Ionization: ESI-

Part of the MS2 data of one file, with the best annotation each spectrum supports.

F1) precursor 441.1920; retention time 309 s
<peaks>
m_z 441.192 | i 9999 | ann C25H29O7- (precursor)
m_z 353.213 | i 1233 | ann C23H29O3- (loss of C2O4)
m_z 341.176 | i 1216 | ann C21H25O4- (loss of C4H4O3)
m_z 297.186 | i 527 | ann C20H25O2- (loss of C5H4O5)
m_z 117.020 | i 409 | ann C4H5O4-
m_z 397.204 | i 246
m_z 231.139 | i 204 | ann C15H19O2-
m_z 314.153 | i 190 | ann C19H22O4-•
m_z 282.163 | i 186 | ann C19H22O2-•
m_z 165.056 | i 158 | ann C9H9O3-
</peaks>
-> Ion formula C25H29O7-; adduct and structure open.

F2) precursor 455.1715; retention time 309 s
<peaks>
m_z 455.172 | i 9999 | ann C25H27O8- (precursor)
m_z 367.192 | i 1954 | ann C23H27O4- (loss of C2O4)
m_z 355.156 | i 1371 | ann C21H23O5- (loss of C4H4O3)
m_z 411.182 | i 1135 | ann C24H27O6- (loss of CO2)
m_z 311.166 | i 794 | ann C20H23O3- (loss of C5H4O5)
m_z 427.177 | i 601 | ann C24H27O7- (loss of CO)
m_z 117.020 | i 597 | ann C4H5O4-
m_z 267.176 | i 396 | ann C19H23O- (loss of C6H4O7)
m_z 385.166 | i 389 | ann C22H25O6- (loss of C3H2O2)
</peaks>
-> Ion formula C25H27O8-; adduct and structure open. Class: Furopyrans.

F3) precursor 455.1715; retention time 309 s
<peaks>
m_z 455.169 | i 9999 | ann C25H27O8- (precursor)
m_z 367.192 | i 3266 | ann C23H27O4- (loss of C2O4)
m_z 411.182 | i 2593 | ann C24H27O6- (loss of CO2)
m_z 355.155 | i 1950 | ann C21H23O5- (loss of C4H4O3)
</peaks>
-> C25H27O8-; most likely C25H28O8 as [M-H]-. No structure assigned.
Possible structures for C25H28O8 [M-H]- (probability): Lobaric Acid, CCCCCc1c2c(cc(O)c1C(=O)O)OC(=O)c1c(cc(OC)cc1C(=O)CCCC)O2, p=16% | Dehydroaustinol, C=C1C2(C=CC(=O)OC2(C)C)CCC2(C)C13OC14C(=O)OC(C)(C(=C)C12C(=O)OC4C)C3O, p=5% | none of these, p=79%

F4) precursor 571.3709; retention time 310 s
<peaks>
m_z 571.371 | i 9999 | ann C28H51N4O8- (precursor)
m_z 527.345 | i 2152 | ann C26H47N4O7- (loss of C2H4O)
m_z 115.051 | i 1310 | ann C4H7N2O2-
m_z 74.025 | i 817 | ann C2H4NO2-
m_z 242.188 | i 761 | ann C12H24N3O2-
m_z 385.209 | i 602 | ann C17H29N4O6- (loss of C11H22O2)
m_z 299.208 | i 532 | ann C14H27N4O3-
</peaks>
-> C28H51N4O8-; most likely C28H52N4O8 as [M-H]-. No structure assigned.

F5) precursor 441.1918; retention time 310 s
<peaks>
m_z 441.192 | i 9999 | ann C25H29O7- (precursor)
m_z 353.212 | i 1229 | ann C23H29O3- (loss of C2O4)
m_z 341.176 | i 1133 | ann C21H25O4- (loss of C4H4O3)
m_z 297.186 | i 537 | ann C20H25O2- (loss of C5H4O5)
m_z 117.019 | i 435 | ann C4H5O4-
m_z 282.163 | i 217 | ann C19H22O2-•
m_z 397.203 | i 202 | ann C24H29O5- (loss of CO2)
m_z 231.139 | i 198 | ann C15H19O2-
m_z 314.152 | i 137 | ann C19H22O4-•
</peaks>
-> Ion formula C25H29O7-; adduct and structure open.
